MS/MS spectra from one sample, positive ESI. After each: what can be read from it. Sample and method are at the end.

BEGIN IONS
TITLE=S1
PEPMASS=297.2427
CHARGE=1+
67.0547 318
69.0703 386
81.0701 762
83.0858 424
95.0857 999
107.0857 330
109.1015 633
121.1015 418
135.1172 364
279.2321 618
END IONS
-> The ion is C18H33O3+. Eluted at 4.8 min.
Peak assignments: 67.0547 C5H7+ | 69.0703 C5H9+ | 81.0701 C6H9+ | 83.0858 C6H11+ | 95.0857 C7H11+ | 107.0857 C8H11+ (C10H22O3 lost) | 109.1015 C8H13+ (C10H20O3 lost) | 135.1172 C10H15+ (C8H18O3 lost) | 279.2321 C18H31O2+ (H2O lost)

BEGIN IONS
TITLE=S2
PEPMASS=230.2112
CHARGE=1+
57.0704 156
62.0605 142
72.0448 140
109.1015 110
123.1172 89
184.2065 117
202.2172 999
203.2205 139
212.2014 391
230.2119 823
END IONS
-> Best ion formula, uncertain: C13H28NO2+. Eluted at 4.7 min.
Peak assignments: 57.0704 C4H9+ (C9H19NO2 lost) | 62.0605 C2H8NO+ (C11H20O lost) | 72.0448 C3H6NO+ (C10H22O lost) | 109.1015 C8H13+ (C5H15NO2 lost) | 184.2065 C12H26N+ (CH2O2 lost) | 202.2172 C12H28NO+ (CO lost) | 212.2014 C13H26NO+ (H2O lost) | 230.2119 C13H28NO2+ precursor

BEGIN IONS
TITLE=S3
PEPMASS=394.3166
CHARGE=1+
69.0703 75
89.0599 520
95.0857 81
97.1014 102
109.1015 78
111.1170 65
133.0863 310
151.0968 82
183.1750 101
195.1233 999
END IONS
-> C20H44NO6+; most likely C20H40O6 as [M+NH4]+. No structure assigned. Eluted at 4.5 min.
Peak assignments: 69.0703 C5H9+ | 89.0599 C4H9O2+ | 95.0857 C7H11+ | 97.1014 C7H13+ | 109.1015 C8H13+ | 111.1170 C8H15+ | 133.0863 C6H13O3+ | 151.0968 C6H15O4+ | 183.1750 C12H23O+ | 195.1233 C8H19O5+ (C12H25NO lost)

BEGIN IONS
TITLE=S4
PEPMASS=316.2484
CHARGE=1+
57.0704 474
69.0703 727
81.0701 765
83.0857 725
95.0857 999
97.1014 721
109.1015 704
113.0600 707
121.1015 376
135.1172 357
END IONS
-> The ion is C17H34NO4+. Eluted at 4.6 min.
Peak assignments: 57.0704 C4H9+ | 69.0703 C5H9+ | 81.0701 C6H9+ | 83.0857 C6H11+ | 95.0857 C7H11+ | 97.1014 C7H13+ | 109.1015 C8H13+ | 113.0600 C6H9O2+ | 135.1172 C10H15+ (C7H19NO4 lost)

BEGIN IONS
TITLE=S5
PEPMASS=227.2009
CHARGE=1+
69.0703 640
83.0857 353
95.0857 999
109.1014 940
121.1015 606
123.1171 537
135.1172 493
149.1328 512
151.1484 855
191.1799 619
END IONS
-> The ion is C14H27O2+. Eluted at 4.8 min.
Peak assignments: 69.0703 C5H9+ (C9H18O2 lost) | 83.0857 C6H11+ (C8H16O2 lost) | 95.0857 C7H11+ (C7H16O2 lost) | 109.1014 C8H13+ (C6H14O2 lost) | 149.1328 C11H17+ (C3H10O2 lost) | 151.1484 C11H19+ (C3H8O2 lost) | 191.1799 C14H23+ (2 H2O lost)

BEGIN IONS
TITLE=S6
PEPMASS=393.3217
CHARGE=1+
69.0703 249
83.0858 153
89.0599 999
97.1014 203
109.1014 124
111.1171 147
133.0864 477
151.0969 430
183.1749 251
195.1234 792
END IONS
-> C21H45O6+; most likely C21H44O6 as [M+H]+. No structure assigned. Eluted at 4.9 min.
Peak assignments: 69.0703 C5H9+ | 83.0858 C6H11+ | 97.1014 C7H13+ | 109.1014 C8H13+ | 111.1171 C8H15+ | 151.0969 C6H15O4+ | 183.1749 C12H23O+ | 195.1234 C8H19O5+ (C13H26O lost)

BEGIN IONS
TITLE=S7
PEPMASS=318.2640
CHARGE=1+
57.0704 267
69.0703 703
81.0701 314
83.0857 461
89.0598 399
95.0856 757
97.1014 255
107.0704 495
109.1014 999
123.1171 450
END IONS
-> The ion is C17H36NO4+. Eluted at 5.0 min.
Peak assignments: 57.0704 C4H9+ | 69.0703 C5H9+ | 81.0701 C6H9+ | 83.0857 C6H11+ | 95.0856 C7H11+ | 97.1014 C7H13+ | 107.0704 C4H11O3+ | 109.1014 C8H13+

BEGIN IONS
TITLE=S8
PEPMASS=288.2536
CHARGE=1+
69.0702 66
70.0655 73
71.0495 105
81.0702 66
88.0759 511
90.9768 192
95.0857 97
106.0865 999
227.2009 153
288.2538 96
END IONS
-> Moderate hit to Lauryl diethanolamide, CCCCCCCCCCCC(=O)N(CCO)CCO; C16H33NO3 as [M+H]+. The formula is firmer than the structure. Chain, branch and double-bond positions are not determined. Class: Lipids and lipid-like molecules > Fatty Acyls. Eluted at 4.8 min.
Peak assignments: 70.0655 C4H8N+ | 81.0702 C6H9+ | 88.0759 C4H10NO+ | 95.0857 C7H11+ (C9H23NO3 lost) | 106.0865 C4H12NO2+ (C12H22O lost) | 227.2009 C14H27O2+ (C2H7NO lost) | 288.2538 C16H34NO3+ precursor

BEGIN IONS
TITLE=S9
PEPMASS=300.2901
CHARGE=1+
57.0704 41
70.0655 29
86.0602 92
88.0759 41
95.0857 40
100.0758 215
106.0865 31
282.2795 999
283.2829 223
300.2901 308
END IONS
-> Level 3: C18H37NO2 | [M+H]+ | SPB 18:1;O2 or isomer. Belongs to sphingoid base. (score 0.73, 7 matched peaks). Eluted at 4.8 min.
Peak assignments: 86.0602 C4H8NO+ | 95.0857 C7H11+ | 282.2795 C18H36NO+ (H2O lost) | 300.2901 C18H38NO2+ precursor

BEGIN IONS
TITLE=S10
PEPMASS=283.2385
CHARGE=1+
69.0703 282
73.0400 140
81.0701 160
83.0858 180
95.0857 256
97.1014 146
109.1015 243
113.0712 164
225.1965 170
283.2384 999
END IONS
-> Level 4: C16H31N2O2+. Eluted at 4.8 min.
Peak assignments: 69.0703 C5H9+ | 73.0400 C2H5N2O+ | 81.0701 C6H9+ | 83.0858 C6H11+ | 95.0857 C7H11+ (C9H20N2O2 lost) | 97.1014 C7H13+ (C9H18N2O2 lost) | 109.1015 C8H13+ (C8H18N2O2 lost) | 113.0712 C5H9N2O+ (C11H22O lost) | 225.1965 C13H25N2O+ (C3H6O lost) | 283.2384 C16H31N2O2+ precursor

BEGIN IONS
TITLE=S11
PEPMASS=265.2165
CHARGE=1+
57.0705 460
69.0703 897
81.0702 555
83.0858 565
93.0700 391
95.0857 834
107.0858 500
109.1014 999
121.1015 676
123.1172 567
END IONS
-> The ion is C17H29O2+. Eluted at 4.9 min.
Peak assignments: 57.0705 C4H9+ | 69.0703 C5H9+ (C12H20O2 lost) | 81.0702 C6H9+ (C11H20O2 lost) | 83.0858 C6H11+ (C11H18O2 lost) | 93.0700 C7H9+ (C10H20O2 lost) | 95.0857 C7H11+ (C10H18O2 lost) | 107.0858 C8H11+ (C9H18O2 lost) | 109.1014 C8H13+ (C9H16O2 lost)

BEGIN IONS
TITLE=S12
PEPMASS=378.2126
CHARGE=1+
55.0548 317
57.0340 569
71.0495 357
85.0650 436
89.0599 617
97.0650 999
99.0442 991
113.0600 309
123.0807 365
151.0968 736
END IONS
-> Best ion formula, uncertain: C17H32NO8+. Eluted at 4.9 min.
Peak assignments: 55.0548 C4H7+ | 57.0340 C3H5O+ | 71.0495 C4H7O+ | 85.0650 C5H9O+ | 89.0599 C4H9O2+ | 97.0650 C6H9O+ | 99.0442 C5H7O2+ | 113.0600 C6H9O2+ | 123.0807 C8H11O+ | 151.0968 C6H15O4+

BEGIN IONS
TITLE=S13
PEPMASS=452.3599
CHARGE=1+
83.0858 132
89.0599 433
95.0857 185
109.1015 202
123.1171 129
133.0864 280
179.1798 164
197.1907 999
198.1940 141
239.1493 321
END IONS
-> C23H50NO7+; most likely C23H46O7 as [M+NH4]+. No structure assigned. Eluted at 4.9 min.
Peak assignments: 83.0858 C6H11+ | 89.0599 C4H9O2+ | 95.0857 C7H11+ | 109.1015 C8H13+ | 133.0864 C6H13O3+ | 179.1798 C13H23+ | 197.1907 C13H25O+ | 239.1493 C10H23O6+

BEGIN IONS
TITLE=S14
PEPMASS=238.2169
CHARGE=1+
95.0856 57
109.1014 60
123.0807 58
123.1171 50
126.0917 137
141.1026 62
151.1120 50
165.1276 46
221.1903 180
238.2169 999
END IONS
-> The ion is C15H28NO+. Eluted at 4.7 min.
Peak assignments: 95.0856 C7H11+ (C8H17NO lost) | 109.1014 C8H13+ (C7H15NO lost) | 123.0807 C8H11O+ (C7H17N lost) | 126.0917 C7H12NO+ (C8H16 lost) | 151.1120 C10H15O+ (C5H13N lost) | 165.1276 C11H17O+ (C4H11N lost) | 221.1903 C15H25O+ (NH3 lost) | 238.2169 C15H28NO+ precursor

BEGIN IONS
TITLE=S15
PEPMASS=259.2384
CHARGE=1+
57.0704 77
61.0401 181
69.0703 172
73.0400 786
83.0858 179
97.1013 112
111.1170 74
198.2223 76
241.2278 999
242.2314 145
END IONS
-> C14H31N2O2+; most likely C14H30N2O2 as [M+H]+. No structure assigned. Eluted at 4.4 min.
Peak assignments: 57.0704 C4H9+ | 69.0703 C5H9+ (C9H22N2O2 lost) | 73.0400 C2H5N2O+ (C12H26O lost) | 83.0858 C6H11+ (C8H20N2O2 lost) | 97.1013 C7H13+ (C7H18N2O2 lost) | 111.1170 C8H15+ (C6H16N2O2 lost) | 198.2223 C13H28N+ (CH3NO2 lost) | 241.2278 C14H29N2O+ (H2O lost)

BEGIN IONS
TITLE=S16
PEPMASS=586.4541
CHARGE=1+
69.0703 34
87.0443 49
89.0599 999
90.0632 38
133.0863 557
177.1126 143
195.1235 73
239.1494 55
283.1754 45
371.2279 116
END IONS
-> C29H64NO10+; most likely C29H60O10 as [M+NH4]+. No structure assigned. Eluted at 4.7 min.
Peak assignments: 87.0443 C4H7O2+ | 89.0599 C4H9O2+ | 133.0863 C6H13O3+ | 177.1126 C8H17O4+ | 195.1235 C8H19O5+ | 239.1494 C10H23O6+ | 283.1754 C12H27O7+ | 371.2279 C16H35O9+

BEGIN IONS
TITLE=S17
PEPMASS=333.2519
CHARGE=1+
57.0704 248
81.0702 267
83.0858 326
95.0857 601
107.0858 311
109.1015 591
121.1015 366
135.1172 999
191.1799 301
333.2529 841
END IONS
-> The ion is C18H34N2NaO2+. Another ion of the same compound would help confirm this. Eluted at 4.8 min.
Peak assignments: 57.0704 C4H9+ | 81.0702 C6H9+ | 83.0858 C6H11+ | 95.0857 C7H11+ | 107.0858 C8H11+ | 109.1015 C8H13+ | 135.1172 C10H15+ (C8H19N2NaO2 lost) | 191.1799 C14H23+ (C4H11N2NaO2 lost) | 333.2529 C18H34N2NaO2+ precursor

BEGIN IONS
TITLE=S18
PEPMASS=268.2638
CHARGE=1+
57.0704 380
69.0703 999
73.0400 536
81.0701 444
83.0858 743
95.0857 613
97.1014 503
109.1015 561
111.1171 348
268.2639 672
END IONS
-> The ion is C17H34NO+. Eluted at 4.4 min.
Peak assignments: 57.0704 C4H9+ | 69.0703 C5H9+ (C12H25NO lost) | 81.0701 C6H9+ (C11H25NO lost) | 83.0858 C6H11+ (C11H23NO lost) | 95.0857 C7H11+ (C10H23NO lost) | 97.1014 C7H13+ (C10H21NO lost) | 109.1015 C8H13+ (C9H21NO lost) | 111.1171 C8H15+ (C9H19NO lost) | 268.2639 C17H34NO+ precursor

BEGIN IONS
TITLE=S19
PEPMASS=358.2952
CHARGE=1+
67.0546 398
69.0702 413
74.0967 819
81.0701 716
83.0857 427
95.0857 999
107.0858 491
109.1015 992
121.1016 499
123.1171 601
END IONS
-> The ion is C20H40NO4+. Eluted at 5.0 min.
Peak assignments: 67.0546 C5H7+ | 69.0702 C5H9+ | 81.0701 C6H9+ | 83.0857 C6H11+ | 95.0857 C7H11+ | 107.0858 C8H11+ | 109.1015 C8H13+

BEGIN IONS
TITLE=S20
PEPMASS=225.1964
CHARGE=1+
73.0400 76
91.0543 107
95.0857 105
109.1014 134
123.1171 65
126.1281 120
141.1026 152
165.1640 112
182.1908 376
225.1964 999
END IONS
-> The ion is C13H25N2O+. Eluted at 4.5 min.
Peak assignments: 73.0400 C2H5N2O+ (C11H20 lost) | 91.0543 C7H7+ (C6H18N2O lost) | 95.0857 C7H11+ (C6H14N2O lost) | 109.1014 C8H13+ (C5H12N2O lost) | 126.1281 C8H16N+ (C5H9NO lost) | 141.1026 C7H13N2O+ (C6H12 lost) | 165.1640 C12H21+ (CH4N2O lost) | 182.1908 C12H24N+ (HNCO lost) | 225.1964 C13H25N2O+ precursor

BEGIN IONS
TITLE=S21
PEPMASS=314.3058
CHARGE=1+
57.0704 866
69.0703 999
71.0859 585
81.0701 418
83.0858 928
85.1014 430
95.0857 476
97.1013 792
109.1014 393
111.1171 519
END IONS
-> The ion is C19H40NO2+. Eluted at 4.7 min.
Peak assignments: 57.0704 C4H9+ | 69.0703 C5H9+ | 71.0859 C5H11+ | 81.0701 C6H9+ | 83.0858 C6H11+ | 85.1014 C6H13+ | 95.0857 C7H11+ | 97.1013 C7H13+ | 109.1014 C8H13+ | 111.1171 C8H15+

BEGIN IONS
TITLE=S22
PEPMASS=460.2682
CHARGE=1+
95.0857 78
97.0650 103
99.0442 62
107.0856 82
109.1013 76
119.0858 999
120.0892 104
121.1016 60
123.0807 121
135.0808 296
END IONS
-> Level 4: C25H35N5O2 | [M+Na]+. Eluted at 4.6 min.
Peak assignments: 95.0857 C7H11+ | 97.0650 C6H9O+ | 99.0442 C5H7O2+ | 107.0856 C8H11+ | 109.1013 C8H13+ | 119.0858 C9H11+ | 123.0807 C8H11O+ | 135.0808 C9H11O+

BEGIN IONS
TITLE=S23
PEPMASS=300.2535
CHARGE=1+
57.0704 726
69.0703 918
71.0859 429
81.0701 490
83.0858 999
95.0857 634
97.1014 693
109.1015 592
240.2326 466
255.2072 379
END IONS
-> The ion is C17H34NO3+. Eluted at 4.3 min.
Peak assignments: 57.0704 C4H9+ | 69.0703 C5H9+ | 71.0859 C5H11+ | 81.0701 C6H9+ | 83.0858 C6H11+ | 95.0857 C7H11+ | 97.1014 C7H13+ | 109.1015 C8H13+ (C9H21NO3 lost) | 240.2326 C15H30NO+ (C2H4O2 lost)

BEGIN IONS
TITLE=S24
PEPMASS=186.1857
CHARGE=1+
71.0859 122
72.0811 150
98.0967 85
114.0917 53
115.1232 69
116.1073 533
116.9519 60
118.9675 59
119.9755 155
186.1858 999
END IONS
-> The ion is C11H24NO+. Eluted at 4.6 min.
Peak assignments: 71.0859 C5H11+ (C6H13NO lost) | 72.0811 C4H10N+ (C7H14O lost) | 98.0967 C6H12N+ (C5H12O lost) | 114.0917 C6H12NO+ (C5H12 lost) | 116.1073 C6H14NO+ (C5H10 lost) | 186.1858 C11H24NO+ precursor

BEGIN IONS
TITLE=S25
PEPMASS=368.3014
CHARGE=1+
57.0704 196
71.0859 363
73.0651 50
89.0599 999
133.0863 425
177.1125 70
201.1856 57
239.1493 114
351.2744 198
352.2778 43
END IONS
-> C18H42NO6+; most likely C18H38O6 as [M+NH4]+. No structure assigned. Likely class: Organooxygen compounds. Eluted at 4.7 min.
Peak assignments: 57.0704 C4H9+ | 71.0859 C5H11+ | 73.0651 C4H9O+ | 89.0599 C4H9O2+ | 133.0863 C6H13O3+ | 177.1125 C8H17O4+ (C10H25NO2 lost) | 201.1856 C12H25O2+ (C6H17NO4 lost) | 239.1493 C10H23O6+ (C8H19N lost) | 351.2744 C18H39O6+ (NH3 lost)
Structure candidates for C18H38O6 [M+NH4]+, most likely first: 3,6,9,12,15-Pentaoxatricosan-1-ol, CCCCCCCCOCCOCCOCCOCCOCCO, p=29% | CCC(C)CCCCOCCOCCOCCOCCOCCO, p=11% | something else, p=60%

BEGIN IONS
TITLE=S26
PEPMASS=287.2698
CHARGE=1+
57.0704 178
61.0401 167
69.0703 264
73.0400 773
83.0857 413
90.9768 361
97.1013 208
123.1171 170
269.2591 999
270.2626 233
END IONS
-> C16H35N2O2+; most likely C16H34N2O2 as [M+H]+. No structure assigned. Eluted at 5.0 min.
Peak assignments: 57.0704 C4H9+ | 69.0703 C5H9+ | 73.0400 C2H5N2O+ | 83.0857 C6H11+ | 97.1013 C7H13+ (C9H22N2O2 lost) | 269.2591 C16H33N2O+ (H2O lost)

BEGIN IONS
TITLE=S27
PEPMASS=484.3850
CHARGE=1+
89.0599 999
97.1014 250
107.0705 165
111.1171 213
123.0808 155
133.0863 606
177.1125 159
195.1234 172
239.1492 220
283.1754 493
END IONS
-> C24H54NO8+; most likely C24H50O8 as [M+NH4]+. No structure assigned. Eluted at 4.6 min.
Peak assignments: 89.0599 C4H9O2+ | 97.1014 C7H13+ | 107.0705 C4H11O3+ | 111.1171 C8H15+ | 123.0808 C8H11O+ | 133.0863 C6H13O3+ | 177.1125 C8H17O4+ | 195.1234 C8H19O5+ | 239.1492 C10H23O6+ | 283.1754 C12H27O7+
Structure candidates for C24H50O8 [M+NH4]+, most likely first: OCCCCCCCCCCCCOCCOCCOCCOCCOCCOCCO, p=26% | CCCCCCCCCCC(O)COCCOCCOCCOCCOCCOCCO, p=6% | something else, p=68%

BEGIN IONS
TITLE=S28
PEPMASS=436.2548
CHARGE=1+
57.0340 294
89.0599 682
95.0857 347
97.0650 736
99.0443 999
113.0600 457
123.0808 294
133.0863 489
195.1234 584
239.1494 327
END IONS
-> C20H38NO9+; most likely C20H34O9 as [M+NH4]+. No structure assigned. Eluted at 4.6 min.
Peak assignments: 57.0340 C3H5O+ | 89.0599 C4H9O2+ | 95.0857 C7H11+ | 97.0650 C6H9O+ | 99.0443 C5H7O2+ | 113.0600 C6H9O2+ | 123.0808 C8H11O+ | 133.0863 C6H13O3+ | 195.1234 C8H19O5+ | 239.1494 C10H23O6+ (C10H15NO3 lost)

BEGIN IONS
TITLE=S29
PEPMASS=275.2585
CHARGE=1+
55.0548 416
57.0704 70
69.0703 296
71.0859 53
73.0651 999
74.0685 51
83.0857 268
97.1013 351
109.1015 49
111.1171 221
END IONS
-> C16H35O3+; most likely C16H34O3 as [M+H]+. No structure assigned. Eluted at 4.7 min.
Peak assignments: 55.0548 C4H7+ | 57.0704 C4H9+ | 69.0703 C5H9+ | 71.0859 C5H11+ | 73.0651 C4H9O+ | 83.0857 C6H11+ (C10H24O3 lost) | 97.1013 C7H13+ (C9H22O3 lost) | 109.1015 C8H13+ (C8H22O3 lost) | 111.1171 C8H15+ (C8H20O3 lost)

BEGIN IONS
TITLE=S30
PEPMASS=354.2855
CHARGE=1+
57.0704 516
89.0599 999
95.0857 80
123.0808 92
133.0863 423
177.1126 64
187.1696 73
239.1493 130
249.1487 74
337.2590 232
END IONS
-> C17H40NO6+; most likely C17H36O6 as [M+NH4]+. No structure assigned. Likely class: Organooxygen compounds. Eluted at 4.4 min.
Peak assignments: 57.0704 C4H9+ | 89.0599 C4H9O2+ | 95.0857 C7H11+ | 123.0808 C8H11O+ | 133.0863 C6H13O3+ | 177.1126 C8H17O4+ (C9H23NO2 lost) | 187.1696 C11H23O2+ (C6H17NO4 lost) | 239.1493 C10H23O6+ (C7H17N lost) | 337.2590 C17H37O6+ (NH3 lost)
Structure candidates for C17H36O6 [M+NH4]+, most likely first: 2-[2-[2-[2-(2-heptoxyethoxy)ethoxy]ethoxy]ethoxy]ethanol, CCCCCCCOCCOCCOCCOCCOCCO, p=17% | CCC(C)CCCOCCOCCOCCOCCOCCO, p=6% | CC(C)CCCCOCCOCCOCCOCCOCCO, p=5% | something else, p=72%

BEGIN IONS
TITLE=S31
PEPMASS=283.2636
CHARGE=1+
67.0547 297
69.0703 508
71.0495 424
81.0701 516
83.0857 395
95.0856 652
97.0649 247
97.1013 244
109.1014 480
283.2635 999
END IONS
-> C18H35O2+; most likely C18H34O2 as [M+H]+. No structure assigned. Eluted at 5.0 min.
Peak assignments: 67.0547 C5H7+ | 69.0703 C5H9+ | 71.0495 C4H7O+ | 81.0701 C6H9+ | 83.0857 C6H11+ | 95.0856 C7H11+ (C11H24O2 lost) | 97.0649 C6H9O+ (C12H26O lost) | 97.1013 C7H13+ (C11H22O2 lost) | 109.1014 C8H13+ (C10H22O2 lost) | 283.2635 C18H35O2+ precursor

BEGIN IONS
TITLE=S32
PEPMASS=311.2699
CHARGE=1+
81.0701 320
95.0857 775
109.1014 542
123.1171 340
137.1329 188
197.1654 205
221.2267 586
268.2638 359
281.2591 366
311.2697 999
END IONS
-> The ion is C18H35N2O2+. Eluted at 4.8 min.
Peak assignments: 81.0701 C6H9+ | 95.0857 C7H11+ | 109.1014 C8H13+ | 137.1329 C10H17+ (C8H18N2O2 lost) | 197.1654 C11H21N2O+ (C7H14O lost) | 221.2267 C16H29+ (C2H6N2O2 lost) | 268.2638 C17H34NO+ (HNCO lost) | 281.2591 C17H33N2O+ (CH2O lost) | 311.2697 C18H35N2O2+ precursor

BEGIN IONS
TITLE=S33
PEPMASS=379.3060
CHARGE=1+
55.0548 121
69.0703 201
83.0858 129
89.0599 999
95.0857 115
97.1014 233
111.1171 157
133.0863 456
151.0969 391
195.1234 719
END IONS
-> C20H43O6+; most likely C20H42O6 as [M+H]+. No structure assigned. Eluted at 4.5 min.
Peak assignments: 55.0548 C4H7+ | 69.0703 C5H9+ | 83.0858 C6H11+ | 89.0599 C4H9O2+ | 95.0857 C7H11+ | 97.1014 C7H13+ | 111.1171 C8H15+ | 133.0863 C6H13O3+ | 151.0969 C6H15O4+ | 195.1234 C8H19O5+ (C12H24O lost)
Structure candidates for C20H42O6 [M+H]+, most likely first: OCCCCCCCCCCCCOCCOCCOCCOCCO, p=24% | something else, p=76%

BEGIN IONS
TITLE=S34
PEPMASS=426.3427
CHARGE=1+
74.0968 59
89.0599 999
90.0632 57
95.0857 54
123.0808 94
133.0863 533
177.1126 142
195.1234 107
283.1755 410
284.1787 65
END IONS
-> C21H48NO7+; most likely C21H44O7 as [M+NH4]+. No structure assigned. Likely class: Organooxygen compounds. Eluted at 5.0 min.
Peak assignments: 89.0599 C4H9O2+ | 95.0857 C7H11+ | 123.0808 C8H11O+ | 133.0863 C6H13O3+ | 177.1126 C8H17O4+ | 195.1234 C8H19O5+ | 283.1755 C12H27O7+ (C9H21N lost)
Structure candidates for C21H44O7 [M+NH4]+, most likely first: CCCCCCC(CC)OCCOCCOCCOCCOCCOCCO, p=7% | CCCCCCCC(C)OCCOCCOCCOCCOCCOCCO (in silico), p=6% | CCCCCCCCCOCCOCCOCCOCCOCCOCCO, p=5% | CCCCC(CCCC)OCCOCCOCCOCCOCCOCCO (in silico), p=4% | CCCCCC(CCC)OCCOCCOCCOCCOCCOCCO, p=3% | something else, p=75%

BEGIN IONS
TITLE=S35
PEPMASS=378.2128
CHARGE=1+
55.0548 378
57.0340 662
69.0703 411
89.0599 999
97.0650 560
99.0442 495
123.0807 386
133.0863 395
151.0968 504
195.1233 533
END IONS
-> Best ion formula, uncertain: C17H32NO8+. Eluted at 4.5 min.
Peak assignments: 55.0548 C4H7+ | 57.0340 C3H5O+ | 69.0703 C5H9+ | 89.0599 C4H9O2+ | 97.0650 C6H9O+ | 99.0442 C5H7O2+ | 123.0807 C8H11O+ | 133.0863 C6H13O3+ | 151.0968 C6H15O4+ | 195.1233 C8H19O5+ (C9H13NO3 lost)

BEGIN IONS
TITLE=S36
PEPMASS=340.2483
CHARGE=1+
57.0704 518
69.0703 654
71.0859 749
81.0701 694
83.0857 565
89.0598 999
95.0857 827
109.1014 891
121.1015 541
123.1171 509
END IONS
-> Precursor ion composition C19H34NO4+; no structure assigned. Eluted at 5.0 min.
Peak assignments: 57.0704 C4H9+ | 69.0703 C5H9+ | 71.0859 C5H11+ | 81.0701 C6H9+ | 83.0857 C6H11+ | 95.0857 C7H11+ | 109.1014 C8H13+

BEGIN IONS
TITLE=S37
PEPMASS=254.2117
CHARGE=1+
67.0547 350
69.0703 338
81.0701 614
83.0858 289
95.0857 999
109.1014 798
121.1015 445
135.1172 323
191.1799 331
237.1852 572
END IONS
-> The ion is C15H28NO2+. Eluted at 4.5 min.
Peak assignments: 67.0547 C5H7+ (C10H21NO2 lost) | 69.0703 C5H9+ (C10H19NO2 lost) | 81.0701 C6H9+ (C9H19NO2 lost) | 83.0858 C6H11+ (C9H17NO2 lost) | 95.0857 C7H11+ (C8H17NO2 lost) | 109.1014 C8H13+ (C7H15NO2 lost) | 135.1172 C10H15+ (C5H13NO2 lost) | 191.1799 C14H23+ (CH5NO2 lost) | 237.1852 C15H25O2+ (NH3 lost)

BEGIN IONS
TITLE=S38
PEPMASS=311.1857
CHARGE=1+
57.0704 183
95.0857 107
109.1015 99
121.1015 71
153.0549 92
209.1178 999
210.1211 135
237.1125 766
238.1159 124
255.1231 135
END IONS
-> The ion is C17H27O5+. Eluted at 4.5 min.
Peak assignments: 57.0704 C4H9+ | 95.0857 C7H11+ | 109.1015 C8H13+ | 153.0549 C8H9O3+ (C9H18O2 lost) | 209.1178 C12H17O3+ (C5H10O2 lost) | 237.1125 C13H17O4+ (C4H10O lost) | 255.1231 C13H19O5+ (C4H8 lost)

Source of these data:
MS platform: Q Exactive
Run type: blank
Dataset: U19 T1000 Serum Untargeted Metabolomics
MassIVE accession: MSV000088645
